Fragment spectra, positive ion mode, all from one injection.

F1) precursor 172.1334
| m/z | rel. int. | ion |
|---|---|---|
| 81.071 | 5 | C6H9+ loss of C3H9NO2 |
| 83.086 | 5 | C6H11+ loss of C3H7NO2 |
| 95.086 | 7 | C7H11+ loss of C2H7NO2 |
| 109.102 | 100 | C8H13+ loss of CH5NO2 |
| 119.086 | 9 | C9H11+ loss of 2 H2O + NH3 |
| 126.092 | 11 |  |
| 137.096 | 7 | C9H13O+ loss of H2O + NH3 |
| 154.087 | 5 |  |
| 155.107 | 13 | C9H15O2+ loss of NH3 |
| 172.133 | 10 | C9H18NO2+ precursor |
What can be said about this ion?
C9H18NO2+; most likely C9H14O2 as [M+NH4]+. No structure assigned. tR 9.8 min.

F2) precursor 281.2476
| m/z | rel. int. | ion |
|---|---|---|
| 81.071 | 76 | C6H9+ |
| 83.086 | 78 | C6H11+ loss of C12H22O2 |
| 95.086 | 100 | C7H11+ loss of C11H22O2 |
| 97.102 | 71 | C7H13+ loss of C11H20O2 |
| 99.081 | 29 | C6H11O+ loss of C12H22O |
| 109.102 | 68 | C8H13+ loss of C10H20O2 |
| 111.117 | 28 | C8H15+ loss of C10H18O2 |
| 121.101 | 28 | C9H13+ loss of C9H20O2 |
| 123.117 | 29 | C9H15+ loss of C9H18O2 |
| 147.117 | 22 | C11H15+ loss of C7H18O2 |
Annotation?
Composition C18H33O2+; not identified further. Likely class: Fatty Acyls. tR 9.8 min.

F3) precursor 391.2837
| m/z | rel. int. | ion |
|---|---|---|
| 145.101 | 8 | C11H13+ |
| 149.023 | 100 | C8H5O3+ |
| 167.035 | 10 | C8H7O4+ |
| 304.262 | 9 |  |
| 309.258 | 18 | C23H33+ loss of CH6O4 |
| 337.253 | 7 | C24H33O+ loss of 3 H2O |
| 350.267 | 20 |  |
| 355.264 | 23 | C24H35O2+ loss of 2 H2O |
| 373.272 | 11 |  |
| 391.279 | 29 |  |
Best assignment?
Ion formula probably C24H39O4+. Likely class: Benzene and substituted derivatives. tR 9.9 min.

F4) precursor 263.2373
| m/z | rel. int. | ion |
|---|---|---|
| 81.071 | 41 | C6H9+ loss of C12H22O |
| 93.070 | 14 | C7H9+ loss of C11H22O |
| 95.086 | 45 | C7H11+ loss of C11H20O |
| 109.102 | 43 | C8H13+ loss of C10H18O |
| 121.101 | 16 | C9H13+ loss of C9H18O |
| 123.117 | 15 | C9H15+ loss of C9H16O |
| 133.101 | 13 | C10H13+ loss of C8H18O |
| 165.163 | 13 |  |
| 245.227 | 42 | C18H29+ loss of H2O |
| 263.237 | 100 | C18H31O+ precursor |
Annotation?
Composition C18H31O+; not identified further. Likely class: Fatty Acyls. tR 10.0 min.

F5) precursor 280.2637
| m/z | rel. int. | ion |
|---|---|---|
| 81.071 | 75 | C6H9+ loss of C12H25NO |
| 83.086 | 44 | C6H11+ loss of C12H23NO |
| 95.086 | 88 | C7H11+ loss of C11H23NO |
| 97.102 | 36 | C7H13+ loss of C11H21NO |
| 109.102 | 62 | C8H13+ loss of C10H21NO |
| 123.117 | 37 | C9H15+ loss of C9H19NO |
| 133.101 | 26 | C10H13+ loss of C8H21NO |
| 245.227 | 74 | C18H29+ loss of H2O + NH3 |
| 263.237 | 100 | C18H31O+ loss of NH3 |
| 280.264 | 81 | C18H34NO+ precursor |
Annotation?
Composition C18H34NO+; not identified further. Likely class: Fatty Acyls. tR 10.0 min.

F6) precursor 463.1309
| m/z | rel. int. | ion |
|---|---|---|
| 91.058 | 11 | C4H11S+ |
| 167.056 | 17 |  |
| 223.064 | 56 |  |
| 225.043 | 61 |  |
| 227.023 | 10 |  |
| 281.051 | 8 |  |
| 283.030 | 9 |  |
| 285.010 | 15 |  |
| 299.062 | 100 | C16H13NO3S+• |
| 355.070 | 18 | C19H10F3N2O2+ loss of C4H12OS |
Identity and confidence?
Composition C23H22F3N2O3S+; not identified further. tR 10.1 min.

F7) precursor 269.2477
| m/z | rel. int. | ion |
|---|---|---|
| 81.071 | 68 | C6H9+ loss of C11H24O2 |
| 83.086 | 60 | C6H11+ loss of C11H22O2 |
| 95.086 | 71 | C7H11+ loss of C10H22O2 |
| 97.102 | 62 | C7H13+ loss of C10H20O2 |
| 109.102 | 45 | C8H13+ loss of C9H20O2 |
| 121.102 | 75 | C9H13+ loss of C8H20O2 |
| 135.117 | 72 | C10H15+ loss of C7H18O2 |
| 149.132 | 66 |  |
| 219.211 | 100 | C16H27+ loss of CH6O2 |
| 237.222 | 59 | C16H29O+ loss of CH4O |
What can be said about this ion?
Composition C17H33O2+; not identified further. Likely class: Fatty Acyls. tR 10.1 min.
Possible structures for C17H34O3 [M+H-H2O]+ (probability): methyl 7-hydroxyhexadecanoate, CCCCCCCCCC(O)CCCCCC(=O)OC: 0.07 | methyl 10-hydroxyhexadecanoate, CCCCCCC(O)CCCCCCCCC(=O)OC: 0.07 | methyl 8-hydroxyhexadecanoate, CCCCCCCCC(O)CCCCCCC(=O)OC: 0.06 | methyl 6-hydroxyhexadecanoate, CCCCCCCCCCC(O)CCCCC(=O)OC: 0.05 | methyl 9-hydroxyhexadecanoate, CCCCCCCC(O)CCCCCCCC(=O)OC: 0.03 | not listed: 0.72

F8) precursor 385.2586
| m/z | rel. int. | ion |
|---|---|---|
| 79.055 | 4 | C6H7+ |
| 81.071 | 4 | C6H9+ |
| 109.065 | 67 | C7H9O+ |
| 137.060 | 5 | C8H9O2+ |
| 153.055 | 10 | C8H9O3+ |
| 171.065 | 4 |  |
| 181.050 | 100 | C9H9O4+ |
| 199.060 | 11 | C9H11O5+ loss of C12H26O |
| 255.123 | 11 | C13H19O5+ loss of C8H18O |
Best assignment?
C21H37O6+; most likely C21H36O6 as [M+H]+. No structure assigned. tR 10.2 min.
Possible structures for C21H36O6 [M+H]+ (probability): tributyl cyclohexane-1,2,3-tricarboxylate, CCCCOC(=O)C1CCCC(C(=O)OCCCC)C1C(=O)OCCCC: 0.22 | tributyl cyclohexane-1,2,4-tricarboxylate, CCCCOC(=O)C1CCC(C(=O)OCCCC)C(C(=O)OCCCC)C1: 0.15 | tris(2-methylpropyl) cyclohexane-1,2,3-tricarboxylate, CC(C)COC(=O)C1CCCC(C(=O)OCC(C)C)C1C(=O)OCC(C)C: 0.09 | tributyl cyclohexane-1,3,5-tricarboxylate, CCCCOC(=O)C1CC(C(=O)OCCCC)CC(C(=O)OCCCC)C1: 0.06 | tris(2-methylpropyl) cyclohexane-1,2,4-tricarboxylate, CC(C)COC(=O)C1CCC(C(=O)OCC(C)C)C(C(=O)OCC(C)C)C1: 0.06 | not listed: 0.42

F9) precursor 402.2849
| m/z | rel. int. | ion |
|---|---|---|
| 109.065 | 45 | C7H9O+ |
| 127.112 | 26 | C8H15O+ |
| 137.060 | 6 | C8H9O2+ |
| 153.055 | 9 | C8H9O3+ |
| 171.065 | 4 | C8H11O4+ |
| 181.050 | 100 | C9H9O4+ |
| 199.060 | 15 | C9H11O5+ |
| 255.123 | 25 |  |
| 311.185 | 16 |  |
What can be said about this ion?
C21H40NO6+; most likely C21H36O6 as [M+NH4]+. No structure assigned. tR 10.2 min.
Possible structures for C21H36O6 [M+NH4]+ (probability): tributyl cyclohexane-1,2,4-tricarboxylate, CCCCOC(=O)C1CCC(C(=O)OCCCC)C(C(=O)OCCCC)C1: 0.22 | tributyl cyclohexane-1,2,3-tricarboxylate, CCCCOC(=O)C1CCCC(C(=O)OCCCC)C1C(=O)OCCCC: 0.13 | tributyl cyclohexane-1,3,5-tricarboxylate, CCCCOC(=O)C1CC(C(=O)OCCCC)CC(C(=O)OCCCC)C1: 0.11 | tris(2-methylpropyl) cyclohexane-1,2,3-tricarboxylate, CC(C)COC(=O)C1CCCC(C(=O)OCC(C)C)C1C(=O)OCC(C)C: 0.09 | tris(2-methylpropyl) cyclohexane-1,3,5-tricarboxylate, CC(C)COC(=O)C1CC(C(=O)OCC(C)C)CC(C(=O)OCC(C)C)C1: 0.07 | not listed: 0.38

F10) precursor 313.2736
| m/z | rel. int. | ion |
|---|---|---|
| 81.071 | 15 | C6H9+ |
| 83.086 | 12 | C6H11+ |
| 85.102 | 20 | C6H13+ |
| 95.086 | 23 | C7H11+ |
| 97.102 | 8 | C7H13+ |
| 109.102 | 13 | C8H13+ |
| 123.117 | 6 | C9H15+ loss of C10H22O3 |
| 239.237 | 4 | C16H31O+ loss of C3H6O2 |
| 257.248 | 7 | C16H33O2+ loss of C3H4O |
| 313.274 | 100 | C19H37O3+ precursor |
What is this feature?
Composition C19H37O3+; not identified further. Likely class: Glycerolipids. tR 10.2 min.

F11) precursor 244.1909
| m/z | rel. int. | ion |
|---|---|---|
| 81.071 | 52 | C6H9+ loss of C7H17NO3 |
| 83.086 | 57 | C6H11+ loss of C7H15NO3 |
| 95.086 | 31 | C7H11+ loss of C6H15NO3 |
| 97.102 | 55 | C7H13+ loss of C6H13NO3 |
| 107.086 | 32 | C8H11+ loss of C5H15NO3 |
| 121.101 | 36 | C9H13+ loss of C4H13NO3 |
| 163.148 | 100 | C12H19+ loss of CH7NO3 |
| 181.159 | 81 | C12H21O+ loss of CH5NO2 |
| 226.180 | 18 | C13H24NO2+ loss of H2O |
| 244.191 | 18 | C13H26NO3+ precursor |
Identity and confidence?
Composition C13H26NO3+; not identified further. tR 10.5 min.

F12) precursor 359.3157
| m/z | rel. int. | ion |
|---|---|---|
| 81.071 | 40 | C6H9+ |
| 83.086 | 27 | C6H11+ |
| 85.102 | 46 | C6H13+ |
| 95.086 | 66 | C7H11+ |
| 97.102 | 36 | C7H13+ |
| 109.102 | 37 | C8H13+ |
| 111.117 | 16 | C8H15+ |
| 123.117 | 19 | C9H15+ |
| 267.268 | 17 | C18H35O+ loss of C3H8O3 |
| 341.305 | 100 | C21H41O3+ loss of H2O |
What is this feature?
[M+H]+ of C21H42O4. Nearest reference: MG 18:0; the fit is partial. Branching and the place of the chain on the backbone are not determined. Belongs to monoacylglycerol. tR 10.6 min.

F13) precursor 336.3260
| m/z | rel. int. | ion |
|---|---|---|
| 81.071 | 66 | C6H9+ |
| 83.086 | 49 | C6H11+ |
| 95.086 | 82 | C7H11+ |
| 97.102 | 48 | C7H13+ |
| 109.102 | 59 | C8H13+ |
| 121.101 | 29 | C9H13+ |
| 123.117 | 30 | C9H15+ |
| 301.289 | 40 | C22H37+ loss of H2O + NH3 |
| 319.300 | 100 | C22H39O+ loss of NH3 |
| 336.326 | 45 | C22H42NO+ precursor |
Best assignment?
C22H42NO+; most likely C22H41NO as [M+H]+. No structure assigned. tR 10.7 min.

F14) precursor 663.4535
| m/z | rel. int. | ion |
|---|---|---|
| 327.078 | 26 |  |
| 383.141 | 42 | C22H24O4P+ |
| 439.203 | 60 |  |
| 495.266 | 100 | C30H40O4P+ loss of C12H24 |
| 551.328 | 56 | C34H48O4P+ loss of C8H16 |
| 607.391 | 35 |  |
| 663.453 | 8 | C42H64O4P+ precursor |
Identity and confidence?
Level 2: Tris(2,4-di-tert-butylphenyl)phosphate | C42H63O4P | [M+H]+ | CC(C)(C)c1ccc(OP(=O)(Oc2ccc(C(C)(C)C)cc2C(C)(C)C)Oc2ccc(C(C)(C)C)cc2C(C)(C)C)c(C(C)(C)C)c1 Stereochemistry is not determined. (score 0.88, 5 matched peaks). tR 12.7 min.

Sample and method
Sample origin: Mus musculus
MS platform: Q Exactive
Preparation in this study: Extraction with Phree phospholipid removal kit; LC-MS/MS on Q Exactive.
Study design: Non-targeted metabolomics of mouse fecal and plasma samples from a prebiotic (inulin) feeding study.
Extract: Phree phospholipid removal kit
Material: plasma
Treatment: inulin prebiotic
Title: Plasma and Fecal Samples
